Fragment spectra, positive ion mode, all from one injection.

{"Spectrum": "S1", "PrecursorMz": 301.1183, "PrecursorCharge": "1+", "ms2": [[70.065, 20, "C4H8N+"], [86.097, 3], [114.055, 11, "C5H8NO2+"], [116.071, 12, "C5H10NO2+"], [130.065, 5, "C9H8N+"], [132.081, 11, "C9H10N+"], [144.081, 8, "C10H10N+"], [159.092, 47, "C10H11N2+"], [170.060, 12, "C11H8NO+"], [171.076, 3], [185.071, 5, "C11H9N2O+"], [211.087, 14, "C13H11N2O+ loss of C3H6O3"], [235.086, 3], [239.081, 13, "C14H11N2O2+ loss of C2H6O2"], [247.087, 5, "C16H11N2O+ loss of 3 H2O"], [265.097, 4], [283.108, 100, "C16H15N2O3+ loss of H2O"], [284.111, 19], [285.123, 25], [301.118, 11, "precursor"]]}
Ion C16H17N2O4+, likely [M+H]+ of C16H16N2O4; structure open. It comes off at 2.5 min.
Chance of each structure for C16H16N2O4 [M+H]+: 3,4,5-trihydroxy-1-(9H-pyrido[3,4-b]indol-1-yl)pentan-1-one, O=C(CC(O)C(O)CO)c1nccc2c1[nH]c1ccccc12 0.38; OCC1C(O)C(O)C(O)c2nc(C#Cc3ccccc3)cn21 0.06; 3,4,5-trihydroxy-2-(9H-pyrido[3,4-b]indol-1-yl)pentanal, O=CC(c1nccc2c1[nH]c1ccccc12)C(O)C(O)CO 0.04; something else 0.52

{"Spectrum": "S2", "PrecursorMz": 628.3307, "PrecursorCharge": "1+", "ms2": [[70.065, 100, "C4H8N+"], [71.069, 4], [72.081, 19, "C4H10N+"], [84.045, 4, "C4H6NO+"], [84.081, 6, "C5H10N+"], [86.096, 17, "C5H12N+"], [102.055, 8, "C4H8NO2+"], [110.071, 4, "C5H8N3+"], [127.087, 14, "C6H11N2O+"], [129.102, 6, "C6H13N2O+"], [132.102, 4, "C6H14NO2+"], [141.103, 6, "C7H13N2O+"], [147.077, 3], [155.082, 40, "C7H11N2O2+"], [159.077, 5, "C6H11N2O3+"], [169.097, 5, "C8H13N2O2+"], [169.134, 4], [186.124, 15, "C8H16N3O2+"], [187.072, 9], [197.129, 8, "C10H17N2O2+"], [217.118, 6, "C9H17N2O4+"], [243.134, 16, "C11H19N2O4+"], [244.129, 3], [256.130, 7, "C11H18N3O4+"], [284.124, 26, "C12H18N3O5+"], [285.128, 4], [302.134, 4, "C12H20N3O6+"], [314.171, 3], [415.218, 34, "C18H31N4O7+"], [416.222, 6]]}
Ion C27H46N7O10+, likely [M+H]+ of C27H45N7O10; structure open. It comes off at 2.5 min.

{"Spectrum": "S3", "PrecursorMz": 411.2604, "PrecursorCharge": "1+", "ms2": [[56.050, 7, "C3H6N+"], [70.065, 94, "C4H8N+"], [71.069, 4], [72.081, 12, "C4H10N+"], [83.061, 5, "C4H7N2+"], [84.081, 5, "C5H10N+"], [86.096, 22, "C5H12N+"], [98.097, 8, "C6H12N+"], [110.071, 7, "C5H8N3+"], [112.112, 7, "C7H14N+"], [113.071, 6, "C5H9N2O+"], [116.071, 5, "C5H10NO2+"], [120.081, 7, "C8H10N+"], [129.103, 6, "C6H13N2O+"], [139.123, 9, "C8H15N2+"], [140.127, 6], [153.102, 39, "C8H13N2O+"], [154.106, 4], [166.086, 6, "C9H12NO2+"], [167.118, 4, "C9H15N2O+"], [168.122, 3], [169.134, 36, "C9H17N2O+"], [170.137, 4], [181.097, 12, "C9H13N2O2+"], [195.113, 8, "C10H15N2O2+"], [196.117, 6], [197.129, 36, "C10H17N2O2+"], [198.133, 4], [215.139, 100, "C10H19N2O3+"], [216.143, 15], [298.176, 28, "C14H24N3O4+"], [299.180, 3], [365.255, 4]]}
Ion C20H35N4O5+, likely [M+H]+ of C20H34N4O5; structure open. Likely class: Polypeptides. It comes off at 2.5 min.

{"Spectrum": "S4", "PrecursorMz": 246.0972, "PrecursorCharge": "1+", "ms2": [[55.055, 4, "C4H7+"], [57.070, 3], [69.070, 3], [70.065, 8, "C4H8N+"], [72.081, 27, "C4H10N+"], [84.045, 4, "C4H6NO+"], [86.096, 17, "C5H12N+"], [98.060, 4, "C5H8NO+"], [100.039, 37, "C4H6NO2+"], [101.023, 16, "C4H5O3+"], [101.060, 3], [124.087, 3], [126.092, 7, "C7H12NO+"], [154.086, 100, "C8H12NO2+ loss of C2H4O4"], [155.090, 10], [182.081, 79, "C9H12NO3+ loss of CH2O2 + H2O"], [183.085, 9], [200.092, 41, "C9H14NO4+ loss of CH2O2"], [201.095, 6], [228.087, 13, "C10H14NO5+ loss of H2O"], [228.123, 3]]}
Ion C10H16NO6+, likely [M+H]+ of C10H15NO6; structure open. Likely class: Carboxylic acids and derivatives. It comes off at 2.5 min.
Chance of each structure for C10H15NO6 [M+H]+: CC(C)C(NC(=O)C(=O)CCC(=O)O)C(=O)O (in silico) 0.13; 2-formamido-3-oxo-2-propan-2-ylhexanedioic acid, CC(C)C(NC=O)(C(=O)O)C(=O)CCC(=O)O 0.05; something else 0.82

{"Spectrum": "S5", "PrecursorMz": 457.2657, "PrecursorCharge": "1+", "ms2": [[55.055, 5, "C4H7+"], [70.065, 54, "C4H8N+"], [72.081, 100, "C4H10N+"], [73.084, 4], [84.044, 5, "C4H6NO+"], [86.096, 21, "C5H12N+"], [132.102, 6, "C6H14NO2+"], [169.134, 8, "C9H17N2O+"], [181.097, 17, "C9H13N2O2+"], [197.129, 4], [199.108, 4, "C9H15N2O3+"], [209.092, 12, "C10H13N2O3+"], [215.139, 4, "C10H19N2O3+"], [231.170, 19, "C11H23N2O3+"], [280.166, 6, "C14H22N3O3+"]]}
Ion C21H37N4O7+, likely [M+H]+ of C21H36N4O7; structure open. Likely class: Polypeptides. It comes off at 2.5 min.
Chance of each structure for C21H36N4O7 [M+H]+: CC(C)CC(NC(=O)C(NC(=O)C1CCCN1C(=O)C(N)CCC(=O)O)C(C)C)C(=O)O (in silico) 0.13; CCC(C)C(NC(=O)C(NC(=O)C1CCCN1C(=O)C(N)CCC(=O)O)C(C)C)C(=O)O (in silico) 0.06; something else 0.81

{"Spectrum": "S6", "PrecursorMz": 642.3461, "PrecursorCharge": "1+", "ms2": [[70.065, 100, "C4H8N+"], [71.069, 4], [72.081, 6, "C4H10N+"], [84.045, 4, "C4H6NO+"], [86.096, 6, "C5H12N+"], [115.087, 35, "C5H11N2O+"], [118.086, 8, "C5H12NO2+"], [143.118, 6, "C7H15N2O+"], [198.124, 12, "C9H16N3O2+"], [226.119, 52, "C10H16N3O3+"], [227.122, 5], [355.161, 11], [357.177, 3], [472.240, 14, "C20H34N5O8+"], [473.243, 3]]}
Ion C28H48N7O10+, likely [M+H]+ of C28H47N7O10; structure open. It comes off at 2.5 min.

{"Spectrum": "S7", "PrecursorMz": 664.3287, "PrecursorCharge": "1+", "ms2": [[56.050, 4, "C3H6N+"], [66.910, 4], [69.070, 7, "C5H9+"], [70.065, 100, "C4H8N+"], [72.081, 29, "C4H10N+"], [84.045, 16, "C4H6NO+"], [84.081, 19, "C5H10N+"], [86.096, 52, "C5H12N+"], [91.889, 8], [102.055, 9, "C4H8NO2+"], [110.071, 22, "C5H8N3+"], [111.075, 4], [116.071, 7, "C5H10NO2+"], [120.081, 9, "C8H10N+"], [121.925, 4], [129.102, 9, "C6H13N2O+"], [130.050, 8, "C5H8NO3+"], [136.076, 5, "C8H10NO+"], [136.124, 4], [147.077, 6, "C5H11N2O3+"], [171.194, 5], [173.128, 7, "C8H17N2O2+"], [183.149, 13, "C10H19N2O+"], [203.103, 9], [217.119, 7], [229.154, 10, "C11H21N2O3+"], [244.129, 17], [301.330, 4], [303.187, 4], [317.031, 6], [327.913, 6], [364.385, 4], [390.214, 5], [559.026, 5], [561.945, 5], [599.821, 6]]}
Ion C28H47N7NaO10+, likely [M+Na]+ of C28H47N7O10; structure open. This ion alone may not settle the call. It comes off at 2.5 min.

{"Spectrum": "S8", "PrecursorMz": 355.1861, "PrecursorCharge": "1+", "ms2": [[70.065, 100, "C4H8N+"], [71.069, 5], [72.081, 45, "C4H10N+"], [73.029, 10, "C3H5O2+"], [84.044, 16, "C4H6NO+"], [84.081, 17, "C5H10N+"], [86.096, 66, "C5H12N+"], [89.060, 13, "C4H9O2+"], [97.028, 10, "C5H5O2+"], [110.071, 8], [115.087, 7, "C5H11N2O+"], [116.071, 5, "C5H10NO2+"], [120.081, 4, "C8H10N+"], [129.102, 10, "C6H13N2O+"], [133.086, 5, "C6H13O3+"], [136.076, 6, "C8H10NO+"], [139.087, 8, "C7H11N2O+"], [166.123, 5, "C10H16NO+"], [167.082, 6, "C8H11N2O2+"], [169.134, 8, "C9H17N2O+"], [180.102, 4, "C10H14NO2+"], [183.150, 5, "C10H19N2O+"], [185.165, 20, "C10H21N2O+"], [186.169, 4], [194.118, 17, "C11H16NO2+"], [197.129, 7, "C10H17N2O2+"], [211.144, 40, "C11H19N2O2+"], [212.129, 18, "C11H18NO3+"], [213.132, 5], [213.160, 5, "C11H21N2O2+"], [223.144, 4, "C12H19N2O2+"], [226.119, 9], [301.151, 14], [309.181, 17, "C16H25N2O4+ loss of CH2O2"], [319.165, 19, "C17H23N2O4+ loss of 2 H2O"], [355.186, 36, "precursor"]]}
Ion C17H27N2O6+, likely [M+H]+ of C17H26N2O6; structure open. It comes off at 2.5 min.

{"Spectrum": "S9", "PrecursorMz": 461.2425, "PrecursorCharge": "1+", "ms2": [[70.065, 91, "C4H8N+"], [71.069, 4], [101.071, 5, "C4H9N2O+"], [157.097, 27, "C7H13N2O2+"], [205.101, 9], [229.155, 100, "C11H21N2O3+"], [230.158, 12]]}
The ion is C20H37N4O6S+. Likely class: Carboxylic acids and derivatives. It comes off at 2.5 min.

{"Spectrum": "S10", "PrecursorMz": 576.3511, "PrecursorCharge": "1+", "ms2": [[56.050, 5, "C3H6N+"], [70.065, 100, "C4H8N+"], [71.069, 3], [72.081, 12, "C4H10N+"], [74.060, 4], [84.044, 5, "C4H6NO+"], [84.081, 7, "C5H10N+"], [86.096, 31, "C5H12N+"], [102.055, 5, "C4H8NO2+"], [110.071, 76, "C5H8N3+"], [111.075, 4], [116.071, 33, "C5H10NO2+"], [127.087, 11, "C6H11N2O+"], [129.102, 5, "C6H13N2O+"], [132.102, 6, "C6H14NO2+"], [138.066, 7, "C6H8N3O+"], [175.090, 9], [178.134, 25, "C10H16N3+"], [183.150, 74, "C10H19N2O+"], [184.153, 6], [201.124, 3], [203.085, 4], [206.129, 6, "C11H16N3O+"], [211.144, 67, "C11H19N2O2+"], [212.148, 8], [223.155, 72, "C11H19N4O+"], [224.159, 10], [229.155, 12, "C11H21N2O3+"], [234.124, 3], [244.129, 3], [251.150, 60, "C12H19N4O2+"], [252.153, 8], [326.207, 16, "C16H28N3O4+"], [327.211, 4], [461.287, 3]]}
Ion C28H46N7O6+, likely [M+H]+ of C28H45N7O6; structure open. Likely class: Polypeptides. It comes off at 2.6 min.
Chance of each structure for C28H45N7O6 [M+H]+: CC(C)CC(NC(=O)C1CCCN1C(=O)C(CC(C)C)NC(=O)C(N)Cc1cnc[nH]1)C(=O)N1CCCC1C(=O)O 0.30; CC(C)CC(N)C(=O)NC(Cc1cnc[nH]1)C(=O)N1CCCC1C(=O)NC(CC(C)C)C(=O)N1CCCC1C(=O)O (in silico) 0.04; something else 0.66

{"Spectrum": "S11", "PrecursorMz": 763.3336, "PrecursorCharge": "1+", "ms2": [[70.065, 100, "C4H8N+"], [71.069, 4], [84.081, 12, "C5H10N+"], [86.097, 4], [129.102, 14, "C6H13N2O+"], [130.086, 4, "C6H12NO2+"], [147.113, 10, "C6H15N2O2+"], [184.061, 5], [212.056, 22, "C9H10NO5+"], [217.133, 5, "C13H17N2O+"], [226.155, 7, "C11H20N3O2+"], [244.165, 16, "C11H22N3O3+"], [276.053, 6], [345.111, 5]]}
The ion is C35H51N6O11S+. It comes off at 2.6 min.

{"Spectrum": "S12", "PrecursorMz": 491.2867, "PrecursorCharge": "1+", "ms2": [[70.065, 100, "C4H8N+"], [71.069, 4], [72.081, 19, "C4H10N+"], [86.096, 4, "C5H12N+"], [102.055, 4], [166.086, 4], [201.124, 8, "C9H17N2O3+"], [229.118, 4], [263.139, 71, "C14H19N2O3+"], [264.143, 11], [279.134, 10, "C14H19N2O4+"]]}
Ion C25H39N4O6+, likely [M+H]+ of C25H38N4O6; structure open. It comes off at 2.6 min.

{"Spectrum": "S13", "PrecursorMz": 417.2133, "PrecursorCharge": "1+", "ms2": [[56.050, 5, "C3H6N+"], [70.065, 72, "C4H8N+"], [71.069, 3], [72.081, 9, "C4H10N+"], [86.096, 30, "C5H12N+"], [104.053, 25], [113.071, 6, "C5H9N2O+"], [116.071, 28, "C5H10NO2+"], [118.086, 4], [120.081, 44, "C8H10N+"], [121.084, 4], [127.087, 89, "C6H11N2O+"], [128.090, 5], [129.102, 8, "C6H13N2O+"], [143.118, 4], [155.082, 100, "C7H11N2O2+"], [156.085, 7], [171.113, 3], [172.115, 37], [175.108, 8, "C7H15N2O3+"], [217.137, 88], [229.155, 31, "C11H21N2O3+"], [230.159, 3], [244.097, 8, "C14H14NO3+"], [245.132, 22, "C19H17+"], [263.139, 8, "C14H19N2O3+"], [274.155, 9, "C15H20N3O2+"], [288.191, 5], [302.150, 26, "C16H20N3O3+"], [303.153, 4]]}
Ion C21H29N4O5+, likely [M+H]+ of C21H28N4O5; structure open. It comes off at 2.6 min.
Chance of each structure for C21H28N4O5 [M+H]+: NCC(=O)N1CCCC1C(=O)NC(Cc1ccccc1)C(=O)N1CCCC1C(=O)O (in silico) 0.19; something else 0.81

{"Spectrum": "S14", "PrecursorMz": 475.2222, "PrecursorCharge": "1+", "ms2": [[56.050, 5, "C3H6N+"], [70.065, 89, "C4H8N+"], [71.069, 3], [89.060, 37, "C4H9O2+"], [133.086, 20, "C6H13O3+"], [171.076, 17, "C7H11N2O3+"], [177.112, 4], [183.149, 4, "C10H19N2O+"], [219.080, 9], [229.155, 100, "C11H21N2O3+"], [230.158, 12]]}
The ion is C20H35N4O7S+. It comes off at 2.6 min.

{"Spectrum": "S15", "PrecursorMz": 427.2918, "PrecursorCharge": "1+", "ms2": [[70.065, 100, "C4H8N+"], [71.069, 5], [72.081, 30, "C4H10N+"], [84.044, 3], [84.081, 5, "C5H10N+"], [86.097, 47, "C5H12N+"], [89.060, 5], [116.071, 15, "C5H10NO2+"], [120.081, 6, "C8H10N+"], [127.087, 3], [128.107, 5, "C7H14NO+"], [129.103, 4, "C6H13N2O+"], [139.123, 4, "C8H15N2+"], [155.082, 5, "C7H11N2O2+"], [167.118, 5, "C9H15N2O+"], [169.134, 3], [171.149, 11, "C9H19N2O+"], [183.150, 4], [185.165, 13, "C10H21N2O+"], [195.113, 7, "C10H15N2O2+"], [199.145, 13, "C10H19N2O2+"], [201.124, 3], [213.160, 7, "C11H21N2O2+"], [215.139, 100, "C10H19N2O3+"], [216.142, 9], [229.155, 13, "C11H21N2O3+"]]}
Ion C21H39N4O5+, likely [M+H]+ of C21H38N4O5; structure open. It comes off at 2.6 min.

{"Spectrum": "S16", "PrecursorMz": 491.2502, "PrecursorCharge": "1+", "ms2": [[70.065, 100, "C4H8N+"], [71.069, 4], [72.081, 20, "C4H10N+"], [102.055, 3], [166.086, 4], [201.124, 9, "C9H17N2O3+"], [229.118, 4, "C10H17N2O4+"], [263.139, 82, "C14H19N2O3+"], [264.143, 12]]}
The ion is C24H35N4O7+. It comes off at 2.6 min.

{"Spectrum": "S17", "PrecursorMz": 342.2387, "PrecursorCharge": "1+", "ms2": [[70.065, 100, "C4H8N+"], [71.069, 4], [72.081, 9, "C4H10N+"], [84.081, 3, "C5H10N+"], [86.097, 75, "C5H12N+"], [89.060, 4], [116.071, 6, "C5H10NO2+"], [183.150, 23, "C10H19N2O+"], [185.165, 11], [199.181, 21], [211.144, 13, "C11H19N2O2+"], [213.160, 5], [227.176, 6], [229.155, 70, "C11H21N2O3+"], [230.158, 7], [342.239, 11, "precursor"]]}
Level 2: diprotin A | C17H31N3O4 | [M+H]+ | CCC(C)C(N)C(=O)N1CCCC1C(=O)NC(C(=O)O)C(C)CC A positional isomer or stereoisomer could give the same spectrum. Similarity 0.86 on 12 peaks. It comes off at 2.6 min.

{"Spectrum": "S18", "PrecursorMz": 562.2905, "PrecursorCharge": "1+", "ms2": [[56.050, 8, "C3H6N+"], [70.065, 66, "C4H8N+"], [89.060, 5, "C4H9O2+"], [104.053, 30, "C4H10NS+"], [130.086, 3], [141.066, 4], [175.108, 4, "C7H15N2O3+"], [185.092, 14, "C8H13N2O3+"], [203.103, 5, "C8H15N2O4+"], [229.155, 100, "C11H21N2O3+"], [230.158, 10], [316.133, 3], [360.195, 5, "C16H30N3O4S+"]]}
Ion C24H44N5O8S+, likely [M+H]+ of C24H43N5O8S; structure open. It comes off at 2.7 min.
Chance of each structure for C24H43N5O8S [M+H]+: CSCCC(NC(=O)C(NC(=O)C(N)C(C)O)C(C)O)C(=O)N1CCCC1C(=O)NC(CC(C)C)C(=O)O (in silico) 0.07; CCC(C)C(NC(=O)C1CCCN1C(=O)C(CCSC)NC(=O)C(NC(=O)C(N)C(C)O)C(C)O)C(=O)O (in silico) 0.05; something else 0.88

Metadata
Species: Lactobacillus gasseri
Mass spectrometer: Q Exactive
Preparation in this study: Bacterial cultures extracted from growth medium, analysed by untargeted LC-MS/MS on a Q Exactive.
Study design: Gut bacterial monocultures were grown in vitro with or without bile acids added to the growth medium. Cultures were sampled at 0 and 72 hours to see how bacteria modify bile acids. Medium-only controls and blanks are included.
Material: bacterial culture
Time: 72 h
Strain: G000014425 | Lactobacillus gasseri MV-22
Treatment: bile acids added
Project: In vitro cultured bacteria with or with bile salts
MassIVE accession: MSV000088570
